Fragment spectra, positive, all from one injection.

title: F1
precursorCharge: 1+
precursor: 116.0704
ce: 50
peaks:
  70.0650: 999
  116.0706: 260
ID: Best structure, with high confidence: Proline, O=C(O)C1CCCN1 (C5H9NO2, [M+H]+). Confidence 0.96. Observed at 7.6 min.
Candidates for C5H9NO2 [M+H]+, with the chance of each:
- Proline, O=C(O)C1CCCN1, p=0.96
- other, p=0.04
Fragment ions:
- 70.0650 C4H8N+ pyrrolinium (proline/pyrrolidine immonium)
- 116.0706 precursor

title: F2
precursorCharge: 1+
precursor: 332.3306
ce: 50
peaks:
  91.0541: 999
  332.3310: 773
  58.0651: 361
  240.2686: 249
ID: Ion formula C23H42N+; adduct and structure open. Confidence 1.00. Observed at 7.6 min.
Fragment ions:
- 58.0651 C3H8N+
- 91.0541 C7H7+
- 240.2686 C16H34N+ loss of C7H8
- 332.3310 precursor

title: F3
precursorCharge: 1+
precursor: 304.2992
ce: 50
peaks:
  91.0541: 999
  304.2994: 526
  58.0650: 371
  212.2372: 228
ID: Ion formula C21H38N+; adduct and structure open. Confidence 1.00. Observed at 7.6 min.
Fragment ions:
- 58.0650 C3H8N+
- 91.0541 C7H7+
- 212.2372 C14H30N+ loss of C7H8
- 304.2994 precursor

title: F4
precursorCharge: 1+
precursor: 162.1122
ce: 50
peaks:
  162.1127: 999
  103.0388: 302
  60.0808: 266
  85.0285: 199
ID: Ion formula C7H16NO3+; adduct and structure open. Confidence 1.00. Observed at 7.6 min.
Fragment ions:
- 60.0808 C3H10N+ loss of C4H6O3
- 85.0285 C4H5O2+ loss of C3H11NO
- 103.0388 C4H7O3+ loss of C3H9N
- 162.1127 precursor

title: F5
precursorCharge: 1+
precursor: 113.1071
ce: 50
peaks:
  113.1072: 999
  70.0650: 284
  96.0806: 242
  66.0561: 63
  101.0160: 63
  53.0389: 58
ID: Likely formula C6H12N2 ([M+H]+, ion C6H13N2+). Confidence 0.91. Observed at 7.6 min.
Fragment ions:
- 53.0389 C4H5+ loss of C2H8N2
- 70.0650 C4H8N+ loss of C2H5N
- 96.0806 C6H10N+ loss of NH3
- 113.1072 precursor

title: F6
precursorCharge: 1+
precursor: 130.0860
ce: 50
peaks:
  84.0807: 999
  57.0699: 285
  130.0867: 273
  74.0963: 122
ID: Likely formula C6H11NO2 ([M+H]+, ion C6H12NO2+). Confidence 1.00. Observed at 7.6 min.
Fragment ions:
- 57.0699 C4H9+ loss of C2H3NO2
- 74.0963 C4H12N+ loss of C2O2
- 84.0807 C5H10N+ loss of CH2O2
- 130.0867 precursor

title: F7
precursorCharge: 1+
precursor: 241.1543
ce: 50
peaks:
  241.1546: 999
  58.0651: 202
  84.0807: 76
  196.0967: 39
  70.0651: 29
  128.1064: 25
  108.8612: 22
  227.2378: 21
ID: Ion formula C12H21N2O3+; adduct and structure open. Confidence 1.00. Observed at 7.6 min.
Candidates, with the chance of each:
- N,N-dimethyl-prolyl-proline, C[N+]1(C)CCCC1C(=O)N1CCCC1C(=O)O as [M]+, p=0.30
- CN(C)CCC=CC(=O)N1CCCC1C(=O)O as [M+H]+ (in silico), p=0.03
- other, p=0.67
Fragment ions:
- 58.0651 C3H8N+ loss of C9H13NO3
- 70.0651 C4H8N+ loss of C8H13NO3
- 84.0807 C5H10N+ loss of C7H11NO3
- 128.1064 C7H14NO+ loss of C5H7NO2
- 196.0967 C10H14NO3+ loss of C2H7N
- 241.1546 precursor

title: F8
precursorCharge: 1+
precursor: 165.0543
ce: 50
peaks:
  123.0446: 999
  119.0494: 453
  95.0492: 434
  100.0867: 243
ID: Ion formula C9H9O3+; adduct and structure open. Confidence 1.00. Observed at 7.7 min.
Fragment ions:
- 95.0492 C6H7O+ loss of C3H2O2
- 119.0494 C8H7O+ loss of CH2O2
- 123.0446 C7H7O2+ loss of C2H2O

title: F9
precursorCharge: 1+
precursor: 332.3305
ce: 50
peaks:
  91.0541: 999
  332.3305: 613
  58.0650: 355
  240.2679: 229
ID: Benzyl-dimethyl-tetradecylammonium, CCCCCCCCCCCCCC[N+](C)(C)Cc1ccccc1 or a close isomer (C23H42N, [M]+). Confidence 0.96. Observed at 7.7 min.
Candidates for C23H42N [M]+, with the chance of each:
- Benzyl-dimethyl-tetradecylammonium, CCCCCCCCCCCCCC[N+](C)(C)Cc1ccccc1, p=0.96
- other, p=0.04
Fragment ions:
- 58.0650 C3H8N+
- 91.0541 C7H7+
- 240.2679 C16H34N+ loss of C7H8
- 332.3305 precursor

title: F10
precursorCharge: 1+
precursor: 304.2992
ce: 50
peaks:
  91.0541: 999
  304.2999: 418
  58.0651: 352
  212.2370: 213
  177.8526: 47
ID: Benzododecinium, CCCCCCCCCCCC[N+](C)(C)Cc1ccccc1 or a close isomer (C21H38N, [M]+). Class: Benzene and substituted derivatives. Confidence 0.97. Observed at 7.7 min.
Candidates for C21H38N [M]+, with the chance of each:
- Benzododecinium, CCCCCCCCCCCC[N+](C)(C)Cc1ccccc1, p=0.97
- other, p=0.03
Fragment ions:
- 58.0651 C3H8N+
- 91.0541 C7H7+
- 212.2370 C14H30N+ loss of C7H8
- 304.2999 precursor

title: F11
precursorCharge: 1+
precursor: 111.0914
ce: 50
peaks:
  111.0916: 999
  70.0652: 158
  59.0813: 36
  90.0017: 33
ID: Ion formula C6H11N2+; adduct and structure open. Confidence 0.99. Observed at 7.7 min.
Fragment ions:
- 70.0652 C4H8N+ loss of C2H3N
- 111.0916 precursor

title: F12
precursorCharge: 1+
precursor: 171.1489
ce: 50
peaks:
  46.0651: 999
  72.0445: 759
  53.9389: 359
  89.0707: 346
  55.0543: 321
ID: Likely formula C9H18N2O ([M+H]+, ion C9H19N2O+). Confidence 0.90. Observed at 7.7 min.
Candidates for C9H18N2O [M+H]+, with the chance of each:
- 3-Cyclohexyl-1,1-dimethylurea, CN(C)C(=O)NC1CCCCC1, p=0.15
- other, p=0.85
Fragment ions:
- 46.0651 C2H8N+ loss of C7H11NO
- 55.0543 C4H7+ loss of C5H12N2O
- 72.0445 C3H6NO+ loss of C6H13N
- 89.0707 C3H9N2O+ loss of C6H10

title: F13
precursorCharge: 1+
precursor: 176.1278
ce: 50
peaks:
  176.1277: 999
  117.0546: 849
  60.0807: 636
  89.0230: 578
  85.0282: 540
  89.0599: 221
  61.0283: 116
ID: Ion formula C8H18NO3+; adduct and structure open. Confidence 1.00. Observed at 7.7 min.
Fragment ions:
- 60.0807 C3H10N+ loss of C5H8O3
- 61.0283 C2H5O2+ loss of C6H13NO
- 85.0282 C4H5O2+ loss of C4H13NO
- 89.0230 C3H5O3+ loss of C5H13N
- 89.0599 C4H9O2+ loss of C4H9NO
- 117.0546 C5H9O3+ loss of C3H9N
- 176.1277 precursor

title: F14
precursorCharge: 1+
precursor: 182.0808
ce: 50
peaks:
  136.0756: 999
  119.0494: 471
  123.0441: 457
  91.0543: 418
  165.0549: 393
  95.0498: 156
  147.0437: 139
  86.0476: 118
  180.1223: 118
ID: Level 2: Tyrosine | C9H11NO3 | [M+H]+ | NC(Cc1ccc(O)cc1)C(=O)O. Observed at 7.7 min.
Fragment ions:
- 91.0543 C7H7+ loss of C2H5NO3
- 95.0498 C6H7O+ loss of C3H5NO2
- 119.0494 C8H7O+ loss of CH5NO2
- 123.0441 C7H7O2+ loss of C2H5NO
- 136.0756 C8H10NO+ loss of CH2O2
- 147.0437 C9H7O2+ loss of H2O + NH3
- 165.0549 C9H9O3+ loss of NH3

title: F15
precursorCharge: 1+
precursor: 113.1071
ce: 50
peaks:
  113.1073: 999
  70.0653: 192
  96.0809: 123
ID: Likely formula C6H12N2 ([M+H]+, ion C6H13N2+). Confidence 0.95. Observed at 7.7 min.
Fragment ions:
- 70.0653 C4H8N+ loss of C2H5N
- 96.0809 C6H10N+ loss of NH3
- 113.1073 precursor

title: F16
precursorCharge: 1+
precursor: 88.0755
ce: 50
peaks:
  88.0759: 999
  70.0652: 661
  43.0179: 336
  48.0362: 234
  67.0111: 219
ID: Ion formula C4H10NO+; adduct and structure open. May be an in-source fragment. Confidence 1.00. Observed at 7.7 min.
Fragment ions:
- 43.0179 C2H3O+ loss of C2H7N
- 70.0652 C4H8N+ loss of H2O
- 88.0759 precursor

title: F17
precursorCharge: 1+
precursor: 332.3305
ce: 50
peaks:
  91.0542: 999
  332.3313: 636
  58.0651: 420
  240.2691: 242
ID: Benzyl-dimethyl-tetradecylammonium, CCCCCCCCCCCCCC[N+](C)(C)Cc1ccccc1 or a close isomer (C23H42N, [M]+). Confidence 0.96. Observed at 7.8 min.
Candidates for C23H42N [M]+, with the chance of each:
- Benzyl-dimethyl-tetradecylammonium, CCCCCCCCCCCCCC[N+](C)(C)Cc1ccccc1, p=0.96
- other, p=0.04
Fragment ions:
- 58.0651 C3H8N+
- 91.0542 C7H7+
- 240.2691 C16H34N+ loss of C7H8
- 332.3313 precursor

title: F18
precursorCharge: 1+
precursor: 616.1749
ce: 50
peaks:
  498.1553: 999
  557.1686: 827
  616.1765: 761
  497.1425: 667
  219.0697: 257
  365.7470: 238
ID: C30H24F2N7O6+ fits the precursor and fragments; [M+H]+ of C30H23F2N7O6. Structure not assigned. Observed at 7.8 min.
Fragment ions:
- 497.1425 C28H19F2N4O3+ loss of C2H5N3O3
- 498.1553 C27H21FN5O4+ loss of C3H3FN2O2
- 557.1686 C29H24FN5O6+•
- 616.1765 precursor

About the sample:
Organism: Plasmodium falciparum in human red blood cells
MS platform: Thermo Orbitrap Exploris 240
Sample metadata: time: 12 h; strain: PfD7-GFP; health: infected; treatment: vehicle (DMSO); material: red blood cells; chromatography: HILIC; Atlantis Premier BEH Z-HILIC (100 x 2.1mm, 1.7um)
Project: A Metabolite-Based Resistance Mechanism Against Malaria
